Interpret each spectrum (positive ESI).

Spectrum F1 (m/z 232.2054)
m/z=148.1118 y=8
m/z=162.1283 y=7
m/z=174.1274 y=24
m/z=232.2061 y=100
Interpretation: Ion formula C16H26N+; adduct and structure open. It comes off at 8.6 min.
Peak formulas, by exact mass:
  m/z 148.1118 C10H14N+
  m/z 162.1283 C11H16N+
  m/z 174.1274 C12H16N+
  m/z 232.2061 precursor

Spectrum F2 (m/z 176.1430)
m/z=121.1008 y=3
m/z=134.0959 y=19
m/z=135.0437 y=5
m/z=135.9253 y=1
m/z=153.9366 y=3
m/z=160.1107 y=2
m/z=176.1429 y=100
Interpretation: Ion formula C12H18N+; adduct and structure open. It comes off at 8.0 min.
Peak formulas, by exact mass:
  m/z 121.1008 C9H13+
  m/z 134.0959 C9H12N+
  m/z 176.1429 precursor

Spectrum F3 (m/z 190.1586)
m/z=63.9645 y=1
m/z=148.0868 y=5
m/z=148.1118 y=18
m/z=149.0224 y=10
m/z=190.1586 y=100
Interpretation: Ion formula C13H20N+; adduct and structure open. It comes off at 8.3 min.
Peak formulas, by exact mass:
  m/z 148.1118 C10H14N+
  m/z 190.1586 precursor
Possible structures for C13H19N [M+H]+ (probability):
  3,3-dimethyl-6-propan-2-yl-1,2-dihydroindole, CC(C)c1ccc2c(c1)NCC2(C)C: 0.04
  2-methyl-8-propan-2-yl-1,2,3,4-tetrahydroquinoline, CC1CCc2cccc(C(C)C)c2N1: 0.04
  3,3-dimethyl-7-propan-2-yl-1,2-dihydroindole, CC(C)c1cccc2c1NCC2(C)C: 0.04
  not listed: 0.88

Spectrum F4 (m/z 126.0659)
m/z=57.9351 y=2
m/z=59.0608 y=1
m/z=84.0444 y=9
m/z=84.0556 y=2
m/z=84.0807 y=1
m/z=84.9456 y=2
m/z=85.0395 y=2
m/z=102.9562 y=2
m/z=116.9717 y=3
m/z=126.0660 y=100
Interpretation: Likely formula C5H7N3O ([M+H]+, ion C5H8N3O+). It comes off at 9.5 min.
Peak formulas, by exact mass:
  m/z 59.0608 C2H7N2+
  m/z 84.0444 C4H6NO+
  m/z 84.0556 C3H6N3+
  m/z 85.0395 C3H5N2O+
  m/z 126.0660 precursor
Possible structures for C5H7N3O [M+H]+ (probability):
  2-amino-4-hydroxy-6-methylpyrimidine, Cc1cc(O)nc(N)n1: 0.48
  not listed: 0.52

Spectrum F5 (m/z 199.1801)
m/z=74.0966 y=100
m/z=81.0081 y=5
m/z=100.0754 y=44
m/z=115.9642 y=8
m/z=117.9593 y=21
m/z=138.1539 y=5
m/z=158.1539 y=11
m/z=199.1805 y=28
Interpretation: Likely formula C11H22N2O ([M+H]+, ion C11H23N2O+). Class: Organic carbonic acids and derivatives. It comes off at 9.5 min.
Peak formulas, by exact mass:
  m/z 74.0966 C4H12N+
  m/z 100.0754 C5H10NO+
  m/z 158.1539 C9H20NO+
  m/z 199.1805 precursor
Possible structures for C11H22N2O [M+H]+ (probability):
  3-cyclohexyl-1,1-diethylurea, CCN(CC)C(=O)NC1CCCCC1: 0.35
  not listed: 0.65

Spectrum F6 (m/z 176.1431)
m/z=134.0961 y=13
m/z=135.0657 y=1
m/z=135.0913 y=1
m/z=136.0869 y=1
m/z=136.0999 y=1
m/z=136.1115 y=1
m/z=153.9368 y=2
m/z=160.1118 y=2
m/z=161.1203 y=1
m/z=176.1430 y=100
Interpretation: Ion formula C12H18N+; adduct and structure open. It comes off at 8.9 min.
Peak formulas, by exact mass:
  m/z 134.0961 C9H12N+
  m/z 136.1115 C9H14N+
  m/z 160.1118 C11H14N+
  m/z 176.1430 precursor

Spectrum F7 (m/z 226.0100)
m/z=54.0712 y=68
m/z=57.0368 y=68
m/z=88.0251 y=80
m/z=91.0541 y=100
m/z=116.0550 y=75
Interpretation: Unknown. It comes off at 9.5 min.

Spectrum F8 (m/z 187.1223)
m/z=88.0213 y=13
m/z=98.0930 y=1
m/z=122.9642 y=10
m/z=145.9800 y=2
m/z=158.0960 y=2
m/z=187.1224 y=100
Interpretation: Unassigned. It comes off at 8.4 min.

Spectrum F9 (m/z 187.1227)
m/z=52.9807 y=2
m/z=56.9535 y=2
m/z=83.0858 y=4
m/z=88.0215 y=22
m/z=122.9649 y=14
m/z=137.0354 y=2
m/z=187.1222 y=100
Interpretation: No confident match or formula. It comes off at 7.9 min.

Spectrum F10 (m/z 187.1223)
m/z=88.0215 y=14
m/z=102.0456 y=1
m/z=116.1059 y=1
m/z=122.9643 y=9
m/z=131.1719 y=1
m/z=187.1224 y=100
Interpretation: Not annotated. It comes off at 8.8 min.

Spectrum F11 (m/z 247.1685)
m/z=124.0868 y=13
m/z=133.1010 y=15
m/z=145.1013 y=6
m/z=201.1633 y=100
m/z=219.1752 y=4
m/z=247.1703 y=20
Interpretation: Likely formula C16H22O2 ([M+H]+, ion C16H23O2+). It comes off at 7.6 min.
Peak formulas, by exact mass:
  m/z 133.1010 C10H13+
  m/z 145.1013 C11H13+
  m/z 201.1633 C15H21+
  m/z 247.1703 precursor
Possible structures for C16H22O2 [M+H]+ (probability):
  2-[4-[(1R,2R)-2-methylcyclohexyl]phenyl]propanoic acid, CC(C(=O)O)c1ccc(C2CCCCC2C)cc1: 0.12
  not listed: 0.88

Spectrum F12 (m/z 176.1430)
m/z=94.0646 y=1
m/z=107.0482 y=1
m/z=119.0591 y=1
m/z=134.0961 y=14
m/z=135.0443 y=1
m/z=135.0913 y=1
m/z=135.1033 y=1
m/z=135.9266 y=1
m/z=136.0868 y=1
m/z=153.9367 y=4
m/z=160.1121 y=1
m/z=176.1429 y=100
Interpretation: Ion formula C12H18N+; adduct and structure open. It comes off at 8.6 min.
Peak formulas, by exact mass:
  m/z 94.0646 C6H8N+
  m/z 134.0961 C9H12N+
  m/z 160.1121 C11H14N+
  m/z 176.1429 precursor

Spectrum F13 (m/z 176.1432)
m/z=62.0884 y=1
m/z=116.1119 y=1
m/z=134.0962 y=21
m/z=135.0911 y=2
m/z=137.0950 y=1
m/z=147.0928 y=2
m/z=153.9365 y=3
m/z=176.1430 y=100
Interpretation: Ion formula C12H18N+; adduct and structure open. It comes off at 7.8 min.
Peak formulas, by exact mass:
  m/z 134.0962 C9H12N+
  m/z 176.1430 precursor

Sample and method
Source: Rattus
MS platform: Q Exactive
Preparation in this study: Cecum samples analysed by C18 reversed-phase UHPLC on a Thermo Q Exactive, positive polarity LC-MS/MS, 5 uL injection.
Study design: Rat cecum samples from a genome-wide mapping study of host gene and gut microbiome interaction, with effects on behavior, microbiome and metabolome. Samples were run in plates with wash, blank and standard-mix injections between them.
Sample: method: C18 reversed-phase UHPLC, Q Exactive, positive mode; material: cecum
Title: SEED - Rat Cecum
Keywords: SEED, CMI, rat, cecum
